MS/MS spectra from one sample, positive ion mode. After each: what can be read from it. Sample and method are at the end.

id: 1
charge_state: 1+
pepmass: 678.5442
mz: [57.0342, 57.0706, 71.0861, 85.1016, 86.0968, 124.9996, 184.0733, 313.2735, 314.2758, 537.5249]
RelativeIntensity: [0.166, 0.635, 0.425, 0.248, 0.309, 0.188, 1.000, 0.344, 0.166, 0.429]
Ion formula C37H77NO7P+; adduct and structure open. Confidence 0.98. Elutes at 4.3 min.
Annotated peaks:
  m/z 57.0342 C3H5O+
  m/z 57.0706 C4H9+
  m/z 71.0861 C5H11+
  m/z 85.1016 C6H13+
  m/z 86.0968 C5H12N+
  m/z 124.9996 C2H6O4P+
  m/z 184.0733 C5H15NO4P+
  m/z 313.2735 C19H37O3+
  m/z 537.5249 C35H69O3+ (loss of C2H8NO4P)

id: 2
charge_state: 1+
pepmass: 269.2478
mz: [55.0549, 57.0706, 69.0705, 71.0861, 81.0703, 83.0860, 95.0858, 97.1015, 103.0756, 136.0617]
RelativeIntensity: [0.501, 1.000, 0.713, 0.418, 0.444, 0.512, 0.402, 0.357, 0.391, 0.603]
Ion formula C17H33O2+; adduct and structure open. Class: Fatty Acyls. Confidence 1.00. Elutes at 7.3 min.
Possible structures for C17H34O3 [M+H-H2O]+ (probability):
  7% methyl 7-hydroxyhexadecanoate, CCCCCCCCCC(O)CCCCCC(=O)OC
  7% methyl 10-hydroxyhexadecanoate, CCCCCCC(O)CCCCCCCCC(=O)OC
  6% methyl 8-hydroxyhexadecanoate, CCCCCCCCC(O)CCCCCCC(=O)OC
  5% methyl 6-hydroxyhexadecanoate, CCCCCCCCCCC(O)CCCCC(=O)OC
  3% methyl 9-hydroxyhexadecanoate, CCCCCCCC(O)CCCCCCCC(=O)OC
  72% something else
Annotated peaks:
  m/z 55.0549 C4H7+
  m/z 57.0706 C4H9+
  m/z 69.0705 C5H9+
  m/z 71.0861 C5H11+ (loss of C12H22O2)
  m/z 81.0703 C6H9+ (loss of C11H24O2)
  m/z 83.0860 C6H11+ (loss of C11H22O2)
  m/z 95.0858 C7H11+ (loss of C10H22O2)
  m/z 97.1015 C7H13+ (loss of C10H20O2)
  m/z 103.0756 C5H11O2+ (loss of C12H22)

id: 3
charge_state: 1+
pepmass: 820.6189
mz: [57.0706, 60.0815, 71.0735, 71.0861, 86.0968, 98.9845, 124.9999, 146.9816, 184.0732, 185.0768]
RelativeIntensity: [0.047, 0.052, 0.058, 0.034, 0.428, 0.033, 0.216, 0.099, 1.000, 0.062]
Ion formula C46H88NNaO7P+; adduct and structure open. Class: Glycerophospholipids. Another ion of the same compound would help confirm this. Confidence 0.95. Elutes at 3.5 min.
Annotated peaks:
  m/z 57.0706 C4H9+
  m/z 60.0815 C3H10N+
  m/z 86.0968 C5H12N+
  m/z 146.9816 C2H5NaO4P+

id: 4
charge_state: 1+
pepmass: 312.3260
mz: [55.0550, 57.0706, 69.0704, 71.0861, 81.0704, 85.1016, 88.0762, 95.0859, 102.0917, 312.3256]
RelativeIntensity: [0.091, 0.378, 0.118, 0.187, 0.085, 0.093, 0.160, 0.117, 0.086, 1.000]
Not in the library, but it fragments like FA 20:0 offset by -0.9840 = +HN -O. Likely C20H41NO, observed as [M+H]+. Reads as O replaced by NH (such as acid to amide). Treat the relationship as a lead only. Elutes at 3.5 min.
Annotated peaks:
  m/z 55.0550 C4H7+
  m/z 57.0706 C4H9+
  m/z 69.0704 C5H9+
  m/z 71.0861 C5H11+
  m/z 81.0704 C6H9+
  m/z 85.1016 C6H13+
  m/z 88.0762 C4H10NO+
  m/z 95.0859 C7H11+
  m/z 102.0917 C5H12NO+
  m/z 312.3256 precursor

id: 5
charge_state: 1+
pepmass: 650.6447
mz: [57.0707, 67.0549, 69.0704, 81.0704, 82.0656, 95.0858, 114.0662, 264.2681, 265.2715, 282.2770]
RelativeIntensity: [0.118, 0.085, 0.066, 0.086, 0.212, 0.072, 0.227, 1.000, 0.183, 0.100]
Ion C42H84NO3+, likely [M+H]+ of C42H83NO3; structure open. Confidence 0.95. Elutes at 4.1 min.
Annotated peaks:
  m/z 57.0707 C4H9+
  m/z 67.0549 C5H7+
  m/z 69.0704 C5H9+
  m/z 81.0704 C6H9+
  m/z 82.0656 C5H8N+
  m/z 95.0858 C7H11+
  m/z 264.2681 C18H34N+

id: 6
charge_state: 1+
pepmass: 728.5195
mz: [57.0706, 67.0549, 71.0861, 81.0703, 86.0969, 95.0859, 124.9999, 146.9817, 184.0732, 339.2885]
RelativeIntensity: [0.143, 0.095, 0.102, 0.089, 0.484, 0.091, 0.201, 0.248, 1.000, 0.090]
Ion C40H75NO8P+, likely [M+H]+ of C40H74NO8P; structure open. Class: Glycerophospholipids. Confidence 0.92. Elutes at 3.9 min.
Annotated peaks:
  m/z 57.0706 C4H9+
  m/z 67.0549 C5H7+
  m/z 71.0861 C5H11+
  m/z 81.0703 C6H9+
  m/z 86.0969 C5H12N+
  m/z 95.0859 C7H11+
  m/z 124.9999 C2H6O4P+
  m/z 184.0732 C5H15NO4P+
  m/z 339.2885 C21H39O3+

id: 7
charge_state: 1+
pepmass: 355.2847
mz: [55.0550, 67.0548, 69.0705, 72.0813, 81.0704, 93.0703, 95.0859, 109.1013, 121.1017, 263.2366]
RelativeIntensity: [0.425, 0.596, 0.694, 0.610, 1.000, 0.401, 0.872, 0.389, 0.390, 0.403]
Ion C21H39O4+, likely [M+H]+ of C21H38O4; structure open. Confidence 0.91. Elutes at 6.8 min.
Annotated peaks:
  m/z 55.0550 C4H7+
  m/z 67.0548 C5H7+
  m/z 69.0705 C5H9+
  m/z 81.0704 C6H9+
  m/z 93.0703 C7H9+
  m/z 95.0859 C7H11+
  m/z 109.1013 C8H13+
  m/z 121.1017 C9H13+
  m/z 263.2366 C18H31O+ (loss of C3H8O3)

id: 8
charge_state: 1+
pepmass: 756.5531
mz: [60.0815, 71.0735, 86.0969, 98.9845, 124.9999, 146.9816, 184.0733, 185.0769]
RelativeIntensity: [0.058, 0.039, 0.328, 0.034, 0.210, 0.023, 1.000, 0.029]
[M+H]+ of PC 34:3, C42H78NO8P. Confidence 0.99. Elutes at 3.9 min.
Annotated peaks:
  m/z 60.0815 C3H10N+
  m/z 86.0969 C5H12N+
  m/z 124.9999 C2H6O4P+
  m/z 184.0733 C5H15NO4P+

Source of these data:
Species: Mus musculus
Acquired on: Q Exactive Plus
Treatment: none (uninfected)
Time: 10 days of treatment
Health: uninfected
Material: large intestine tissue
Intestine segment position: C
Title: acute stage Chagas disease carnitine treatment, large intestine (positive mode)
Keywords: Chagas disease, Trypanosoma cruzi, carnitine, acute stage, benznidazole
